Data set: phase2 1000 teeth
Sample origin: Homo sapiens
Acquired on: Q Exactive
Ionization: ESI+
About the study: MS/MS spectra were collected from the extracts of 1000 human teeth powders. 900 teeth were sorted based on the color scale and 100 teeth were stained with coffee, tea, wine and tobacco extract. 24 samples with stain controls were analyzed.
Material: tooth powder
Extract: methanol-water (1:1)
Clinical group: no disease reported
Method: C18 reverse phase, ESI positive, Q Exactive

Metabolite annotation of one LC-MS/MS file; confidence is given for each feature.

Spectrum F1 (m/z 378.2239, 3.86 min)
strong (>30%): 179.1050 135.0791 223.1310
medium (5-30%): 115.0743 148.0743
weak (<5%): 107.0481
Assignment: Composition C21H32NO5+; not identified further. Likely class: Benzene and substituted derivatives. Estimated probability 1.00.
Assigned peaks: 115.0743 C6H11O2+; 135.0791 C9H11O+; 179.1050 C11H15O2+ (loss of C10H17NO3); 223.1310 C13H19O3+ (loss of C8H13NO2)

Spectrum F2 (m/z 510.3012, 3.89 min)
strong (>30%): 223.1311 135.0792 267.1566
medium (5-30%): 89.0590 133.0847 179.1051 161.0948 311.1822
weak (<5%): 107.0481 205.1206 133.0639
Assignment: Likely formula C27H40O8 ([M+NH4]+, ion C27H44NO8+). Likely class: Benzene and substituted derivatives. Estimated probability 0.98.
Ranked candidates for C27H40O8 [M+NH4]+: CC(C)(c1ccc(OCCOCCOCCO)cc1)c1ccc(OCCOCCOCCO)cc1: 0.25; CC(C)(c1ccc(OCCOCCO)cc1)c1ccc(OCCOCCOCCOCCO)cc1 (in silico): 0.08; CCC(c1ccc(OCCOCCOCCO)cc1)c1ccc(OCCOCCOCCO)cc1: 0.04; not listed: 0.63
Assigned peaks: 107.0481 C7H7O+; 135.0792 C9H11O+; 161.0948 C11H13O+; 179.1051 C11H15O2+; 223.1311 C13H19O3+; 267.1566 C15H23O4+; 311.1822 C17H27O5+ (loss of C10H17NO3)

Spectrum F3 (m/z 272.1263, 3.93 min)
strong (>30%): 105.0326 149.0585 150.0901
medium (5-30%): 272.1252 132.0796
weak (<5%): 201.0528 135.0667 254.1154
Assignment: Likely formula C16H17NO3 ([M+H]+, ion C16H18NO3+). Likely class: Benzene and substituted derivatives. Estimated probability 0.99.
Assigned peaks: 105.0326 C7H5O+ (loss of C9H13NO2); 132.0796 C9H10N+ (loss of C7H8O3); 149.0585 C9H9O2+ (loss of C7H9NO); 150.0901 C9H12NO+ (loss of C7H6O2); 201.0528 C12H9O3+ (loss of C4H9N); 272.1252 C16H18NO3+ (precursor)

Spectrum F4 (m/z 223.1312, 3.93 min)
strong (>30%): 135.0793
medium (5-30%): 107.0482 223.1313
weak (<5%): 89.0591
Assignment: Composition C13H19O3+; not identified further. Estimated probability 1.00.
Assigned peaks: 107.0482 C7H7O+ (loss of C6H12O2); 135.0793 C9H11O+ (loss of C4H8O2); 223.1313 C13H19O3+ (precursor)

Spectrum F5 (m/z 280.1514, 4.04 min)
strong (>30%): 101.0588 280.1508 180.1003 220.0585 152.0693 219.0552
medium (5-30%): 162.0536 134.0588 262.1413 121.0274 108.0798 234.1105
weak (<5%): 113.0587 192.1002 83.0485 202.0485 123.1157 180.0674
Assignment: Composition C15H22NO4+; not identified further. Likely class: Benzene and substituted derivatives. Estimated probability 0.99.
Assigned peaks: 101.0588 C5H9O2+ (loss of C10H13NO2); 108.0798 C7H10N+ (loss of C8H12O4); 113.0587 C6H9O2+ (loss of C9H13NO2); 121.0274 C7H5O2+ (loss of C8H17NO2); 134.0588 C8H8NO+ (loss of C7H14O3); 152.0693 C8H10NO2+ (loss of C7H12O2); 162.0536 C9H8NO2+ (loss of C6H14O2); 180.1003 C10H14NO2+ (loss of C5H8O2); 192.1002 C11H14NO2+ (loss of C4H8O2); 234.1105 C13H16NO3+ (loss of C2H6O); 262.1413 C15H20NO3+ (loss of H2O); 280.1508 C15H22NO4+ (precursor)

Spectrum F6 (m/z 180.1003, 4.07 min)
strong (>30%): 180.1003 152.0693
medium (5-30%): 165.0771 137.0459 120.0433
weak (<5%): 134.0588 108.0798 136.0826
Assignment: Composition C10H14NO2+; not identified further. Likely class: Benzene and substituted derivatives. Estimated probability 1.00.
Assigned peaks: 108.0798 C7H10N+ (loss of C3H4O2); 120.0433 C7H6NO+ (loss of C3H8O); 134.0588 C8H8NO+ (loss of C2H6O); 137.0459 C7H7NO2+•; 152.0693 C8H10NO2+ (loss of C2H4); 165.0771 C9H11NO2+•; 180.1003 C10H14NO2+ (precursor)

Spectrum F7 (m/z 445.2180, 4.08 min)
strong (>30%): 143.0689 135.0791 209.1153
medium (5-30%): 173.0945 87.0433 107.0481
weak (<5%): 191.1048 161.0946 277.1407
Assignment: Likely formula C25H32O7 ([M+H]+, ion C25H33O7+). Likely class: Benzene and substituted derivatives. Estimated probability 0.98.
Ranked candidates for C25H32O7 [M+H]+: C=C(C)C(=O)OCC(O)COc1ccc(C(C)(C)c2ccc(OCC(O)CO)cc2)cc1 (in silico): 0.19; CC=CC(=O)OCC(O)COc1ccc(C(C)(C)c2ccc(OCC(O)CO)cc2)cc1 (in silico): 0.03; not listed: 0.78
Assigned peaks: 87.0433 C4H7O2+; 107.0481 C7H7O+; 135.0791 C9H11O+; 143.0689 C7H11O3+; 173.0945 C12H13O+; 191.1048 C12H15O2+; 209.1153 C12H17O3+

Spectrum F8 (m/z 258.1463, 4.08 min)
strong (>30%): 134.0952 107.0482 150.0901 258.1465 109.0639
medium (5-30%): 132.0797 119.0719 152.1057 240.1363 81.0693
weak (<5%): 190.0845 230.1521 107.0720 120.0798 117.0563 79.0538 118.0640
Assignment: Likely formula C16H19NO2 ([M+H]+, ion C16H20NO2+). Estimated probability 0.73.
Assigned peaks: 81.0693 C6H9+ (loss of C10H11NO2); 107.0482 C7H7O+ (loss of C9H13NO); 109.0639 C7H9O+ (loss of C9H11NO); 119.0719 C8H9N+•; 132.0797 C9H10N+ (loss of C7H10O2); 134.0952 C9H12N+ (loss of C7H8O2); 150.0901 C9H12NO+ (loss of C7H8O); 152.1057 C9H14NO+ (loss of C7H6O); 190.0845 C11H12NO2+ (loss of C5H8); 240.1363 C16H18NO+ (loss of H2O); 258.1465 C16H20NO2+ (precursor)

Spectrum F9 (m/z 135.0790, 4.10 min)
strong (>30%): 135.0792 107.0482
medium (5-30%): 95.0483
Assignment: Composition C9H11O+; not identified further. Likely class: Phenol ethers. Estimated probability 1.00.
Assigned peaks: 95.0483 C6H7O+ (loss of C3H4); 107.0482 C7H7O+ (loss of C2H4); 135.0792 C9H11O+ (precursor)

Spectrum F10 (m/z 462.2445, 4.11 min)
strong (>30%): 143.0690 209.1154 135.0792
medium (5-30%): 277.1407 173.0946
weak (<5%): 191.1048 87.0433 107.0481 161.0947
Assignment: Likely formula C25H32O7 ([M+NH4]+, ion C25H36NO7+). Likely class: Benzene and substituted derivatives. Estimated probability 0.99.
Ranked candidates for C25H32O7 [M+NH4]+: C=C(C)C(=O)OCC(O)COc1ccc(C(C)(C)c2ccc(OCC(O)CO)cc2)cc1 (in silico): 0.23; not listed: 0.77
Assigned peaks: 87.0433 C4H7O2+; 135.0792 C9H11O+; 143.0690 C7H11O3+; 173.0946 C12H13O+; 191.1048 C12H15O2+; 209.1154 C12H17O3+; 277.1407 C16H21O4+ (loss of C9H15NO3)

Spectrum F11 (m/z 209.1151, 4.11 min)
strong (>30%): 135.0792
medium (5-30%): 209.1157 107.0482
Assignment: Composition C12H17O3+; not identified further. Estimated probability 0.99.
Assigned peaks: 107.0482 C7H7O+ (loss of C5H10O2); 135.0792 C9H11O+ (loss of C3H6O2); 209.1157 C12H17O3+ (precursor)

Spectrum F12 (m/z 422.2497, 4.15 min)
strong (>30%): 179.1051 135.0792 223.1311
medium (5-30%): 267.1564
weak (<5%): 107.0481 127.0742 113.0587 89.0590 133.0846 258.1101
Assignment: Likely formula C23H32O6 ([M+NH4]+, ion C23H36NO6+). Likely class: Benzene and substituted derivatives. Estimated probability 0.99.
Ranked candidates for C23H32O6 [M+NH4]+: CC(C)(c1ccc(OCCOCCO)cc1)c1ccc(OCCOCCO)cc1: 0.18; CC(C)(c1ccc(OCCO)cc1)c1ccc(OCCOCCOCCO)cc1 (in silico): 0.18; not listed: 0.64
Assigned peaks: 107.0481 C7H7O+; 135.0792 C9H11O+; 179.1051 C11H15O2+; 223.1311 C13H19O3+ (loss of C10H17NO3); 267.1564 C15H23O4+ (loss of C8H13NO2)

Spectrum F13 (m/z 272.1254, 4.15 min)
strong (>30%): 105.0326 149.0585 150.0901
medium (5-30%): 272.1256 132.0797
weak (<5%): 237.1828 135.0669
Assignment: Likely formula C16H17NO3 ([M+H]+, ion C16H18NO3+). Likely class: Benzene and substituted derivatives. Estimated probability 0.99.
Assigned peaks: 105.0326 C7H5O+ (loss of C9H13NO2); 132.0797 C9H10N+ (loss of C7H8O3); 149.0585 C9H9O2+ (loss of C7H9NO); 150.0901 C9H12NO+ (loss of C7H6O2); 272.1256 C16H18NO3+ (precursor)

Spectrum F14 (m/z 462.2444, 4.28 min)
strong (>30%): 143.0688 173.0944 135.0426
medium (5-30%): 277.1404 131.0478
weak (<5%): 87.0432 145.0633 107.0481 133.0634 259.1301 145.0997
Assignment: Likely formula C25H32O7 ([M+NH4]+, ion C25H36NO7+). Likely class: Benzene and substituted derivatives. Estimated probability 0.99.
Ranked candidates for C25H32O7 [M+NH4]+: C=C(C)C(=O)OCC(O)COc1ccc(C(C)(C)c2ccc(OCC(O)CO)cc2)cc1 (in silico): 0.22; not listed: 0.78
Assigned peaks: 87.0432 C4H7O2+; 131.0478 C9H7O+; 135.0426 C8H7O2+; 143.0688 C7H11O3+; 145.0633 C10H9O+; 173.0944 C12H13O+; 277.1404 C16H21O4+ (loss of C9H15NO3)

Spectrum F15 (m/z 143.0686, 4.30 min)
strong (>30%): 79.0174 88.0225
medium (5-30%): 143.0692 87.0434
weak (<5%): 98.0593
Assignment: Composition C7H11O3+; not identified further. Possibly formed in the source. Estimated probability 0.98.
Assigned peaks: 79.0174 C5H3O+ (loss of C2H8O2); 87.0434 C4H7O2+ (loss of C3H4O); 143.0692 C7H11O3+ (precursor)

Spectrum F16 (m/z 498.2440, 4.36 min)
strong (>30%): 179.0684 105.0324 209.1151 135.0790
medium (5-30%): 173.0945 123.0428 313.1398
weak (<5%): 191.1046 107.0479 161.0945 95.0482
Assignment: Composition C28H36NO7+; not identified further. Likely class: Benzene and substituted derivatives. Estimated probability 0.99.
Assigned peaks: 105.0324 C7H5O+; 123.0428 C7H7O2+; 135.0790 C9H11O+; 173.0945 C12H13O+; 179.0684 C10H11O3+; 191.1046 C12H15O2+; 209.1151 C12H17O3+; 313.1398 C19H21O4+ (loss of C9H15NO3)

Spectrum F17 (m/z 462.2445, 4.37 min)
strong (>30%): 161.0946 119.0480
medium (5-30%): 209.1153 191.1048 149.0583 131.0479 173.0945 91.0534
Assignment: Likely formula C25H32O7 ([M+NH4]+, ion C25H36NO7+). Estimated probability 0.95.
Assigned peaks: 91.0534 C7H7+; 119.0480 C8H7O+; 131.0479 C9H7O+; 149.0583 C9H9O2+; 161.0946 C11H13O+; 173.0945 C12H13O+; 191.1048 C12H15O2+; 209.1153 C12H17O3+

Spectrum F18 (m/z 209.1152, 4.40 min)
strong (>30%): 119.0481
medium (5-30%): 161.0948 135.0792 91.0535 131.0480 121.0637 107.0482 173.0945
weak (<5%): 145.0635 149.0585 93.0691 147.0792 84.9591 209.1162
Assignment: Composition C12H17O3+; not identified further. Estimated probability 1.00. Co-elutes with F16, which gives this ion as a fragment: possibly formed in the source.
Assigned peaks: 91.0535 C7H7+ (loss of C5H10O3); 107.0482 C7H7O+ (loss of C5H10O2); 119.0481 C8H7O+ (loss of C4H10O2); 121.0637 C8H9O+ (loss of C4H8O2); 131.0480 C9H7O+ (loss of C3H10O2); 135.0792 C9H11O+ (loss of C3H6O2); 145.0635 C10H9O+ (loss of C2H8O2); 161.0948 C11H13O+ (loss of CH4O2); 173.0945 C12H13O+ (loss of 2 H2O); 209.1162 C12H17O3+ (precursor)

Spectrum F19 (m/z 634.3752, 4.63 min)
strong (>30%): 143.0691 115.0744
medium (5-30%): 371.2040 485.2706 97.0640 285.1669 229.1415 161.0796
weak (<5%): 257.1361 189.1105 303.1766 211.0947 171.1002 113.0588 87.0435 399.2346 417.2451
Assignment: Likely formula C31H52O12 ([M+NH4]+, ion C31H56NO12+). Estimated probability 0.98.
Assigned peaks: 97.0640 C6H9O+; 115.0744 C6H11O2+; 143.0691 C7H11O3+; 161.0796 C7H13O4+; 189.1105 C9H17O4+; 229.1415 C12H21O4+; 257.1361 C13H21O5+; 285.1669 C15H25O5+; 371.2040 C19H31O7+; 485.2706 C25H41O9+ (loss of C6H15NO3)

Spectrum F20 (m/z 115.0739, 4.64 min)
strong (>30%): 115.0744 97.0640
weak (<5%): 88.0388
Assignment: Likely formula C6H10O2 ([M+H]+, ion C6H11O2+). Estimated probability 0.95.
Ranked candidates for C6H10O2 [M+H]+: 3-hexenoic acid, CCC=CCC(=O)O: 0.19; 5-Hexanolide, CC1CCCC(=O)O1: 0.06; Hexane-2,5-dione, CC(=O)CCC(C)=O: 0.06; 4-Methyl-2-pentenoic acid, CC(C)C=CC(=O)O: 0.05; Cyclopentanecarboxylic acid, O=C(O)C1CCCC1: 0.04; not listed: 0.60
Assigned peaks: 97.0640 C6H9O+ (loss of H2O); 115.0744 C6H11O2+ (precursor)
